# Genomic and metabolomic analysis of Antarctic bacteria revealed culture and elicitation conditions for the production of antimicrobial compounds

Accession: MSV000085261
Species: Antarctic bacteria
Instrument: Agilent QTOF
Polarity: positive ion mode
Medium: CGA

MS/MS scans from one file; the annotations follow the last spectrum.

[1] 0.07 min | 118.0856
mz:51.940 ab:25
mz:58.065 ab:100 (C3H8N+ (loss of C2H4O2))
mz:59.069 ab:6
mz:59.930 ab:15
mz:60.984 ab:10
mz:63.024 ab:5
mz:66.020 ab:15
mz:71.928 ab:7
mz:72.937 ab:21
[2] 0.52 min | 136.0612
mz:51.022 ab:5
mz:51.938 ab:5
mz:52.940 ab:9
mz:53.013 ab:48 (C2HN2+ (loss of C3H5N3))
mz:53.994 ab:6
mz:55.030 ab:13 (C2H3N2+ (loss of C3H3N3))
mz:63.010 ab:8
mz:63.939 ab:5
mz:65.013 ab:100 (C3HN2+ (loss of C2H5N3))
mz:65.038 ab:4
mz:66.021 ab:5
mz:67.025 ab:13
mz:69.006 ab:6
mz:119.035 ab:5 (C5H3N4+ (loss of NH3))
[3] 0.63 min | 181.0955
mz:51.022 ab:17 (C4H3+ (loss of C5H10N2O2))
mz:53.035 ab:7
mz:56.011 ab:12 (C2H2NO+ (loss of C7H11NO))
mz:56.965 ab:7
mz:70.064 ab:100 (C4H8N+ (loss of C5H5NO2))
mz:71.069 ab:12
mz:81.044 ab:3
mz:82.051 ab:6
[4] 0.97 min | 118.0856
mz:50.015 ab:21
mz:51.022 ab:40 (C4H3+ (loss of CH9NO2))
mz:52.017 ab:30 (C3H2N+ (loss of C2H10O2))
mz:56.081 ab:5
mz:58.065 ab:100 (C3H8N+ (loss of C2H4O2))
mz:59.931 ab:5
mz:60.984 ab:8
mz:63.022 ab:8
mz:65.040 ab:27 (C5H5+ (loss of 2 H2O + NH3))
mz:72.936 ab:20
mz:74.015 ab:10
mz:89.039 ab:6
[5] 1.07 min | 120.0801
mz:50.013 ab:16
mz:51.023 ab:100 (C4H3+ (loss of C4H7N))
mz:51.955 ab:5
mz:52.025 ab:11
mz:55.934 ab:6
mz:63.016 ab:11
mz:74.013 ab:10
mz:80.049 ab:12 (C5H6N+ (loss of C3H4))
mz:89.037 ab:5 (C7H5+ (loss of CH5N))
[6] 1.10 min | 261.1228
mz:56.050 ab:11 (C3H6N+)
mz:57.020 ab:14
mz:58.065 ab:56 (C3H8N+)
mz:65.039 ab:8 (C5H5+ (loss of C9H12N2O3))
mz:68.048 ab:100 (C4H6N+ (loss of C10H11NO3))
mz:69.055 ab:17
mz:77.038 ab:46 (C6H5+ (loss of C8H12N2O3))
mz:78.041 ab:8
mz:86.059 ab:41 (C4H8NO+ (loss of C10H9NO2))
mz:91.055 ab:24 (C7H7+ (loss of C7H10N2O3))
mz:92.056 ab:6
mz:96.042 ab:8
mz:103.054 ab:32 (C8H7+ (loss of C6H10N2O3))
mz:120.078 ab:6
[7] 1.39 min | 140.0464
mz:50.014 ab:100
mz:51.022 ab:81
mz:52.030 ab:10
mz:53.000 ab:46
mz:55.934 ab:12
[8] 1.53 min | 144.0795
mz:50.014 ab:10
mz:51.025 ab:46
mz:52.027 ab:11
mz:62.015 ab:45
mz:63.023 ab:100 (C5H3+ (loss of C5H7N))
mz:64.028 ab:38
mz:65.041 ab:42
mz:74.016 ab:23
mz:75.022 ab:34
mz:77.040 ab:20
mz:82.936 ab:11
mz:89.037 ab:83 (C7H5+ (loss of C3H5N))
mz:90.040 ab:26
mz:115.051 ab:13

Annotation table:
1 (118.0856): Ion formula C5H12NO2+; adduct and structure open. Likely class: Carboxylic acids and derivatives. Estimated probability 0.97.
2 (136.0612): Ion formula C5H6N5+; adduct and structure open. Estimated probability 1.00.
3 (181.0955): Ion formula C9H13N2O2+; adduct and structure open. Estimated probability 0.99.
4 (118.0856): Ion formula C5H12NO2+; adduct and structure open. Likely class: Carboxylic acids and derivatives. Estimated probability 1.00.
5 (120.0801): Ion formula C8H10N+; adduct and structure open. Estimated probability 1.00.
6 (261.1228): C14H17N2O3+; most likely C14H16N2O3 as [M+H]+. No structure assigned. Likely class: Carboxylic acids and derivatives. Estimated probability 0.97.
Candidates for C14H16N2O3 [M+H]+, with the chance of each: cyclo(Phe-4-Hyp), O=C1C(Cc2ccccc2)N=C(O)C2CC(O)CN12: 0.33; cyclo(-L-Phe-D-6-Hyp), O=C1C(Cc2ccccc2)N=C(O)C2(O)CCCN12: 0.07; CC12CCC(=O)N1C(Cc1ccccc1)C(=O)N2O: 0.06; O=C1NC(Cc2ccccc2)C(=O)N2CCC(O)C12: 0.05; not listed: 0.49
7 (140.0464): C8H7NNa+; most likely C8H7N as [M+Na]+. No structure assigned. Another ion of the same compound would help confirm this.
8 (144.0795): Ion formula C10H10N+; adduct and structure open. Likely class: Quinolines and derivatives.
